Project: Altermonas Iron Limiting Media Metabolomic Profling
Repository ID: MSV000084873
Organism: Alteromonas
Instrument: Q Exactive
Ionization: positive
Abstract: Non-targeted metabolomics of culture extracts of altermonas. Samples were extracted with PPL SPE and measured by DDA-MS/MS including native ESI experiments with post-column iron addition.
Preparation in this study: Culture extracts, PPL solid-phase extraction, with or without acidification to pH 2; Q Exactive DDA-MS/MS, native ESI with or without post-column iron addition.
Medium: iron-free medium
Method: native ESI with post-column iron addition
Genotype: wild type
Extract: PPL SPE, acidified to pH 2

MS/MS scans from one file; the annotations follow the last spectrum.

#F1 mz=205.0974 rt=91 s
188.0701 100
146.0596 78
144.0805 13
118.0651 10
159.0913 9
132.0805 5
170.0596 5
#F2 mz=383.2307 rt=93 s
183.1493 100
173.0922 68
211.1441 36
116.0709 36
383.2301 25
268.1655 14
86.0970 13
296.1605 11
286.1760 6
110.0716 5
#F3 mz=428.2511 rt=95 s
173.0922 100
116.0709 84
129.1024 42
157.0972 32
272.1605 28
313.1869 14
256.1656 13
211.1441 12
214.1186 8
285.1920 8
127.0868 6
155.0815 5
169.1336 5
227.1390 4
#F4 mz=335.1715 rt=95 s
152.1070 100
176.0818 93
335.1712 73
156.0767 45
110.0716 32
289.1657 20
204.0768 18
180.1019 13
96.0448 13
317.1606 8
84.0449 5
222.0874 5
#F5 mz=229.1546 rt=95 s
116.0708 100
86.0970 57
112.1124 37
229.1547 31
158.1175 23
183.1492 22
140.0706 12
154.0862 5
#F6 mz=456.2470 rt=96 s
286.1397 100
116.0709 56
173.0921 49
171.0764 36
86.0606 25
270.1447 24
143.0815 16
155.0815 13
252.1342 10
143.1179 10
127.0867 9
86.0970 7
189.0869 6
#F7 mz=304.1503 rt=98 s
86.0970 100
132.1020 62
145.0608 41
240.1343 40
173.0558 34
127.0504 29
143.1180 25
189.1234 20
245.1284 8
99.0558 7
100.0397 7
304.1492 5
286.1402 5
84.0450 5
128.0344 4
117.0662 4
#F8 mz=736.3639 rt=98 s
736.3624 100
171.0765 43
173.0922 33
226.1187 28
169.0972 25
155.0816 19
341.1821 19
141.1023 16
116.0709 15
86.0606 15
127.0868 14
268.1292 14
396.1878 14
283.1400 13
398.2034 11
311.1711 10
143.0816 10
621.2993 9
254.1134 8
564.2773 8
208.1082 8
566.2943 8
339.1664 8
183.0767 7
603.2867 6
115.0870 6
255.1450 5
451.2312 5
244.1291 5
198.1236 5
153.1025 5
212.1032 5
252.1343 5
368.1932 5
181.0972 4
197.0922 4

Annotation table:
F1 (205.0974): [M+H]+ of Tryptophan (C11H12N2O2); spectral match. c1[nH]c2ccccc2c1CC(N)C(=O)O The isomer O=C(O)CNCc1c[nH]c2ccccc12 fits about as well.
Assigned peaks: 118.0651: C8H8N+ (C3H5NO2 lost); 132.0805: C9H10N+ (C2H3NO2 lost); 144.0805: C10H10N+ (CH3NO2 lost); 146.0596: C9H8NO+ (C2H5NO lost); 159.0913: C10H11N2+ (CH2O2 lost); 170.0596: C11H8NO+ (H2O + NH3 lost); 188.0701: C11H10NO2+ (NH3 lost)
F2 (383.2307): C18H31N4O5+; most likely C18H30N4O5 as [M+H]+. No structure assigned. Estimated probability 1.00.
Assigned peaks: 86.0970: C5H12N+; 110.0716: C5H8N3+; 116.0709: C5H10NO2+; 173.0922: C7H13N2O3+; 183.1493: C10H19N2O+; 211.1441: C11H19N2O2+ (C7H12N2O3 lost); 268.1655: C13H22N3O3+ (C5H9NO2 lost); 286.1760: C13H24N3O4+ (C5H7NO lost); 296.1605: C14H22N3O4+ (C4H9NO lost); 383.2301: C18H31N4O5+ precursor
Structure candidates for C18H30N4O5 [M+H]+, most likely first: CC(C)CC(NC(=O)C1CCCN1)C(=O)NCC(=O)N1CCCC1C(=O)O (in silico), p=0.11; CCC(C)C(NC(=O)C1CCCN1)C(=O)NCC(=O)N1CCCC1C(=O)O (in silico), p=0.06; not listed, p=0.83
F3 (428.2511): C19H34N5O6+; most likely C19H33N5O6 as [M+H]+. No structure assigned. Likely class: Polypeptides.
Assigned peaks: 116.0709: C5H10NO2+; 127.0868: C6H11N2O+; 129.1024: C6H13N2O+; 155.0815: C7H11N2O2+; 157.0972: C7H13N2O2+; 169.1336: C9H17N2O+; 173.0922: C7H13N2O3+; 211.1441: C11H19N2O2+; 214.1186: C9H16N3O3+; 227.1390: C11H19N2O3+; 256.1656: C12H22N3O3+ (C7H12N2O3 lost); 272.1605: C12H22N3O4+ (C7H12N2O2 lost); 285.1920: C13H25N4O3+ (C6H9NO3 lost); 313.1869: C14H25N4O4+ (C5H9NO2 lost)
Structure candidates for C19H33N5O6 [M+H]+, most likely first: CC(C)C(NC(=O)CN)C(=O)NC(C(=O)NCC(=O)N1CCCC1C(=O)O)C(C)C (in silico), p=0.13; CC(C)C(N)C(=O)NCC(=O)NC(C(=O)NCC(=O)N1CCCC1C(=O)O)C(C)C (in silico), p=0.08; not listed, p=0.79
F4 (335.1715): Ion formula C16H23N4O4+; adduct and structure open.
Assigned peaks: 84.0449: C4H6NO+; 96.0448: C5H6NO+; 110.0716: C5H8N3+; 152.1070: C9H14NO+ (C7H9N3O3 lost); 156.0767: C6H10N3O2+ (C10H13NO2 lost); 176.0818: C9H10N3O+ (C7H13NO3 lost); 180.1019: C10H14NO2+ (C6H9N3O2 lost); 204.0768: C10H10N3O2+ (C6H13NO2 lost); 222.0874: C10H12N3O3+ (C6H11NO lost); 289.1657: C15H21N4O2+ (CH2O2 lost); 317.1606: C16H21N4O3+ (H2O lost); 335.1712: C16H23N4O4+ precursor
F5 (229.1546): Tentative composition C11H21N2O3+.
Assigned peaks: 86.0970: C5H12N+ (C6H9NO3 lost); 112.1124: C7H14N+ (C4H7NO3 lost); 116.0708: C5H10NO2+ (C6H11NO lost); 140.0706: C7H10NO2+ (C4H11NO lost); 154.0862: C8H12NO2+ (C3H9NO lost); 158.1175: C8H16NO2+ (C3H5NO lost); 183.1492: C10H19N2O+ (CH2O2 lost); 229.1547: C11H21N2O3+ precursor
F6 (456.2470): C20H34N5O7+; most likely C20H33N5O7 as [M+H]+. No structure assigned. Likely class: Carboxylic acids and derivatives. Estimated probability 0.98.
Assigned peaks: 86.0606: C4H8NO+; 86.0970: C5H12N+; 116.0709: C5H10NO2+; 127.0867: C6H11N2O+; 143.0815: C6H11N2O2+; 143.1179: C7H15N2O+; 155.0815: C7H11N2O2+; 171.0764: C7H11N2O3+; 173.0921: C7H13N2O3+; 189.0869: C7H13N2O4+; 252.1342: C12H18N3O3+; 270.1447: C12H20N3O4+ (C8H14N2O3 lost); 286.1397: C12H20N3O5+ (C8H14N2O2 lost)
F7 (304.1503): C12H22N3O6+; most likely C12H21N3O6 as [M+H]+. No structure assigned. Likely class: Polypeptides.
Assigned peaks: 84.0450: C4H6NO+; 86.0970: C5H12N+; 99.0558: C4H7N2O+; 100.0397: C4H6NO2+; 117.0662: C4H9N2O2+ (C8H13NO4 lost); 127.0504: C5H7N2O2+ (C7H15NO4 lost); 128.0344: C5H6NO3+ (C7H16N2O3 lost); 132.1020: C6H14NO2+ (C6H8N2O4 lost); 143.1180: C7H15N2O+ (C5H7NO5 lost); 145.0608: C5H9N2O3+ (C7H13NO3 lost); 173.0558: C6H9N2O4+ (C6H13NO2 lost); 189.1234: C8H17N2O3+ (C4H5NO3 lost); 240.1343: C11H18N3O3+ (CH2O2 + H2O lost); 286.1402: C12H20N3O5+ (H2O lost); 304.1492: C12H22N3O6+ precursor
Structure candidates for C12H21N3O6 [M+H]+, most likely first: Asp-Gly-Leu, CC(C)CC(NC(=O)CNC(=O)C(N)CC(=O)O)C(=O)O, p=0.17; Asp-Gly-Ile, CCC(C)C(NC(=O)CNC(=O)C(N)CC(=O)O)C(=O)O, p=0.09; not listed, p=0.74
F8 (736.3639): C32H50N9O11+; most likely C32H49N9O11 as [M+H]+. No structure assigned.
Assigned peaks: 86.0606: C4H8NO+; 115.0870: C5H11N2O+; 116.0709: C5H10NO2+; 127.0868: C6H11N2O+; 141.1023: C7H13N2O+; 143.0816: C6H11N2O2+; 153.1025: C8H13N2O+; 155.0816: C7H11N2O2+; 169.0972: C8H13N2O2+; 171.0765: C7H11N2O3+; 173.0922: C7H13N2O3+; 181.0972: C9H13N2O2+; 183.0767: C8H11N2O3+; 197.0922: C9H13N2O3+; 198.1236: C9H16N3O2+; 208.1082: C10H14N3O2+; 212.1032: C9H14N3O3+; 226.1187: C10H16N3O3+; 244.1291: C10H18N3O4+; 252.1343: C12H18N3O3+; 254.1134: C11H16N3O4+; 268.1292: C12H18N3O4+; 564.2773: C25H38N7O8+ (C7H12N2O3 lost); 621.2993: C27H41N8O9+ (C5H9NO2 lost); 736.3624: C32H50N9O11+ precursor
